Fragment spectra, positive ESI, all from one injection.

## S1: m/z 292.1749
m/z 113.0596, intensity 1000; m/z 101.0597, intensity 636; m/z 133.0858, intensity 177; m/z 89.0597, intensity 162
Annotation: Ion formula probably C13H26NO6+. RT 3.6 min.
Fragment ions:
  133.0858 = C6H13O3+
  113.0596 = C6H9O2+
  101.0597 = C5H9O2+
  89.0597 = C4H9O2+

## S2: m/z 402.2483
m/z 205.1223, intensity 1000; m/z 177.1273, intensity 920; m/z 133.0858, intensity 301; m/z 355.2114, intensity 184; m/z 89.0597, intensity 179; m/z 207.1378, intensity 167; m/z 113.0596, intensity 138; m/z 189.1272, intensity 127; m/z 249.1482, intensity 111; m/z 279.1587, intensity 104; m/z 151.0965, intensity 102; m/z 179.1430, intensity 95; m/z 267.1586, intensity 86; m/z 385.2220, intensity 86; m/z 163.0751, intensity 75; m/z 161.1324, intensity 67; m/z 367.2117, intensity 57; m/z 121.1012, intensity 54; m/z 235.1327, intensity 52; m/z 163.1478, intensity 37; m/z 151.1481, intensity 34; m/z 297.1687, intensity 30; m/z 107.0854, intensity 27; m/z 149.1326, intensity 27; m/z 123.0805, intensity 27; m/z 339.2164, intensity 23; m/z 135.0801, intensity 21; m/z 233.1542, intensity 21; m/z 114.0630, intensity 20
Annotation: Ion formula probably C20H36NO7+. RT 3.6 min.
Fragment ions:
  385.2220 = C20H33O7+ (loss of NH3)
  367.2117 = C20H31O6+ (loss of H2O + NH3)
  355.2114 = C19H31O6+ (loss of CH5NO)
  267.1586 = C15H23O4+
  207.1378 = C13H19O2+
  205.1223 = C13H17O2+
  189.1272 = C13H17O+
  179.1430 = C12H19O+
  177.1273 = C12H17O+
  163.0751 = C10H11O2+
  161.1324 = C12H17+
  151.0965 = C6H15O4+
  133.0858 = C6H13O3+
  121.1012 = C9H13+
  113.0596 = C6H9O2+
  89.0597 = C4H9O2+

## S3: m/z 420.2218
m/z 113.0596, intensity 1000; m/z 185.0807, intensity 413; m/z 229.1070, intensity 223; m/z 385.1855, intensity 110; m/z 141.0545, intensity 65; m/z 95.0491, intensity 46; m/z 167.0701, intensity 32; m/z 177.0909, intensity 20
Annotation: C19H34NO9+; most likely C19H30O9 as [M+NH4]+. No structure assigned. RT 3.6 min.
Fragment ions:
  385.1855 = C19H29O8+ (loss of H2O + NH3)
  229.1070 = C11H17O5+
  185.0807 = C9H13O4+
  141.0545 = C7H9O3+
  113.0596 = C6H9O2+
  95.0491 = C6H7O+

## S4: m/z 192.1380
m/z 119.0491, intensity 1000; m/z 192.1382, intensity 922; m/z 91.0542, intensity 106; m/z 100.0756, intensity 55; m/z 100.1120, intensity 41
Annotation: The ion is C12H18NO+. Class: Benzene and substituted derivatives. RT 3.6 min.
Fragment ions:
  192.1382 = C12H18NO+ precursor
  119.0491 = C8H7O+ (loss of C4H11N)
  100.1120 = C6H14N+ (loss of C6H4O)
  100.0756 = C5H10NO+ (loss of C7H8)
  91.0542 = C7H7+

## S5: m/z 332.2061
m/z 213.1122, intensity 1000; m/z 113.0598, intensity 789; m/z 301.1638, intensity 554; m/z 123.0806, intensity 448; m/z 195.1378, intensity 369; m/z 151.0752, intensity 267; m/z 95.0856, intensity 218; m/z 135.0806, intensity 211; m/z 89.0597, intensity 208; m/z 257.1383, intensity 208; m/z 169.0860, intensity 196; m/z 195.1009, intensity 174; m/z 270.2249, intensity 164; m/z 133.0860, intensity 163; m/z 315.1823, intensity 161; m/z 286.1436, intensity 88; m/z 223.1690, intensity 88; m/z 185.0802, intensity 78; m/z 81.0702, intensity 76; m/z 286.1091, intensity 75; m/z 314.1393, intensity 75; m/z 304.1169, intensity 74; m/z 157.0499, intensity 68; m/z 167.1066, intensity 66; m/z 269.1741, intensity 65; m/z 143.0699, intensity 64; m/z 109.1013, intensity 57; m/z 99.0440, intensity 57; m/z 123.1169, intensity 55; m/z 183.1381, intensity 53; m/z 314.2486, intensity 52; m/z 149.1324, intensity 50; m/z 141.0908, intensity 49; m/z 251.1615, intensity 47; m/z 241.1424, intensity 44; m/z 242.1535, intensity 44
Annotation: Formula only (level 4): ion C16H30NO6+; adduct uncertain. RT 3.6 min.
Fragment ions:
  301.1638 = C15H25O6+ (loss of CH5N)
  269.1741 = C15H25O4+ (loss of CH5NO2)
  257.1383 = C13H21O5+ (loss of C3H9NO)
  242.1535 = C16H20NO+ (loss of H10O5)
  241.1424 = C13H21O4+ (loss of C3H9NO2)
  223.1690 = C14H23O2+
  213.1122 = C11H17O4+
  195.1378 = C12H19O2+
  185.0802 = C9H13O4+
  183.1381 = C11H19O2+
  169.0860 = C9H13O3+
  167.1066 = C10H15O2+
  157.0499 = C7H9O4+
  151.0752 = C9H11O2+
  149.1324 = C11H17+
  143.0699 = C7H11O3+
  141.0908 = C8H13O2+
  135.0806 = C9H11O+
  133.0860 = C6H13O3+
  123.1169 = C9H15+
  123.0806 = C8H11O+
  113.0598 = C6H9O2+
  109.1013 = C8H13+
  99.0440 = C5H7O2+
  95.0856 = C7H11+
  89.0597 = C4H9O2+
  81.0702 = C6H9+

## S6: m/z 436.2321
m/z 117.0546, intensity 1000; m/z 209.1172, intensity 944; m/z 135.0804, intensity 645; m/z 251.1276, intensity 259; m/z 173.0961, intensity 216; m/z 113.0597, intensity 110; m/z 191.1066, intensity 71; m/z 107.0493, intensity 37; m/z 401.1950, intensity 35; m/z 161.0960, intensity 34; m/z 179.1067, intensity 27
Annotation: C23H34NO7+; most likely C23H30O7 as [M+NH4]+. No structure assigned. Class: Benzene and substituted derivatives. RT 3.6 min.
Possible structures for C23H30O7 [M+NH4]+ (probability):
  CC(=O)OCC(O)COc1ccc(C(C)(C)c2ccc(OCC(O)CO)cc2)cc1 (in silico) (20%)
  CC(=O)OC(CO)COc1ccc(C(C)(C)c2ccc(OCC(O)CO)cc2)cc1 (in silico) (4%)
  something else (76%)
Fragment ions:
  251.1276 = C14H19O4+
  209.1172 = C12H17O3+
  191.1066 = C12H15O2+
  173.0961 = C12H13O+
  135.0804 = C9H11O+
  117.0546 = C5H9O3+
  113.0597 = C6H9O2+

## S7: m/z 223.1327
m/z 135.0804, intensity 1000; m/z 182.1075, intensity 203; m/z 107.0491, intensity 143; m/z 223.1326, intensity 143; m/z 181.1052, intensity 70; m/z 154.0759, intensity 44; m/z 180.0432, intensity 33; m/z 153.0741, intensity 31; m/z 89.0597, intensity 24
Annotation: The ion is C13H19O3+. May be an in-source fragment. RT 3.7 min.
Fragment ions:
  223.1326 = C13H19O3+ precursor
  135.0804 = C9H11O+ (loss of C4H8O2)
  107.0491 = C7H7O+

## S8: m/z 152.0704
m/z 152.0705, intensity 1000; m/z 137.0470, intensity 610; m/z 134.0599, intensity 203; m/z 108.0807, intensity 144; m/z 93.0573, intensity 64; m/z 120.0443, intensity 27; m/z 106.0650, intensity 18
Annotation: The ion is C8H10NO2+. Class: Benzene and substituted derivatives. May be an in-source fragment. RT 3.7 min.
Fragment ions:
  152.0705 = C8H10NO2+ precursor
  137.0470 = C7H7NO2+•
  134.0599 = C8H8NO+ (loss of H2O)
  120.0443 = C7H6NO+ (loss of CH4O)
  108.0807 = C7H10N+ (loss of CO2)
  93.0573 = C6H7N+•

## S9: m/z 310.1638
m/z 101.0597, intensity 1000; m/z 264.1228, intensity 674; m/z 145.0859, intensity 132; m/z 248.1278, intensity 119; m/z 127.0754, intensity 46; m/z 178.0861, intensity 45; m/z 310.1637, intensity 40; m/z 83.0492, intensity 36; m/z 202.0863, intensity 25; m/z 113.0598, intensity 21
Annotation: The ion is C16H24NO5+. RT 3.7 min.
Fragment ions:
  310.1637 = C16H24NO5+ precursor
  264.1228 = C14H18NO4+ (loss of C2H6O)
  248.1278 = C14H18NO3+ (loss of C2H6O2)
  178.0861 = C10H12NO2+
  145.0859 = C7H13O3+
  127.0754 = C7H11O2+
  101.0597 = C5H9O2+

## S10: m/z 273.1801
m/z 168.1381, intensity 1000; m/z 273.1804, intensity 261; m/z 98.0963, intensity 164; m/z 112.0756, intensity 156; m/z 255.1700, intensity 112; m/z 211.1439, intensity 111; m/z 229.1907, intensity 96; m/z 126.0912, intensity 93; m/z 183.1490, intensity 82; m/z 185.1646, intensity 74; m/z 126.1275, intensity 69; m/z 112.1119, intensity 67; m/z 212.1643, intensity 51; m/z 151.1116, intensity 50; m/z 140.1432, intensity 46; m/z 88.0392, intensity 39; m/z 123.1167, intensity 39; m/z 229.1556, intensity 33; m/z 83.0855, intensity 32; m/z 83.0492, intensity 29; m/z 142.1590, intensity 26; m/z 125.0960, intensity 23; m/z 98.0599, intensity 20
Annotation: C13H25N2O4+; most likely C13H24N2O4 as [M+H]+. No structure assigned. RT 3.7 min.
Fragment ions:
  273.1804 = C13H25N2O4+ precursor
  255.1700 = C13H23N2O3+ (loss of H2O)
  229.1907 = C12H25N2O2+ (loss of CO2)
  212.1643 = C12H22NO2+ (loss of CH3NO2)
  211.1439 = C11H19N2O2+ (loss of C2H6O2)
  185.1646 = C10H21N2O+ (loss of C3H4O3)
  183.1490 = C10H19N2O+ (loss of C3H6O3)
  168.1381 = C10H18NO+
  151.1116 = C10H15O+
  140.1432 = C9H18N+
  126.1275 = C8H16N+
  126.0912 = C7H12NO+
  112.1119 = C7H14N+
  112.0756 = C6H10NO+
  98.0963 = C6H12N+

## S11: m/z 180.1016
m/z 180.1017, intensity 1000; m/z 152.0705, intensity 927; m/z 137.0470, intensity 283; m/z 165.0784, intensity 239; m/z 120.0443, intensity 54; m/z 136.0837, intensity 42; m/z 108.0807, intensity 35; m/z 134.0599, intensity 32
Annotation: The ion is C10H14NO2+. Class: Benzene and substituted derivatives. RT 3.7 min.
Fragment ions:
  180.1017 = C10H14NO2+ precursor
  165.0784 = C9H11NO2+•
  152.0705 = C8H10NO2+ (loss of C2H4)
  137.0470 = C7H7NO2+•
  120.0443 = C7H6NO+ (loss of C3H8O)

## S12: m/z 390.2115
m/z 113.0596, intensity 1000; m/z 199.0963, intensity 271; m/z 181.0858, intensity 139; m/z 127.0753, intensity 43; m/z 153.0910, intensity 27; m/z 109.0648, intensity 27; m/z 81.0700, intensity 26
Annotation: C18H32NO8+; most likely C18H28O8 as [M+NH4]+. No structure assigned. Class: Carboxylic acids and derivatives. RT 3.8 min.
Possible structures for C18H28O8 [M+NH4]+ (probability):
  C=C(C)C(=O)OCCOCCOCCOC(=O)C1CCCCC1C(=O)O (in silico) (8%)
  C=C(C)C(=O)OCCOCCOCCOC(=O)C1CCC(C(=O)O)CC1 (in silico) (8%)
  something else (84%)
Fragment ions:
  199.0963 = C10H15O4+
  181.0858 = C10H13O3+
  127.0753 = C7H11O2+
  113.0596 = C6H9O2+

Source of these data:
Organism: Homo sapiens
Acquired on: Q Exactive
Sample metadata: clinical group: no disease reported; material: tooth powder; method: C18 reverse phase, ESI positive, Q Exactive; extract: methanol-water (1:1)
Data set: phase2 1000 teeth
Repository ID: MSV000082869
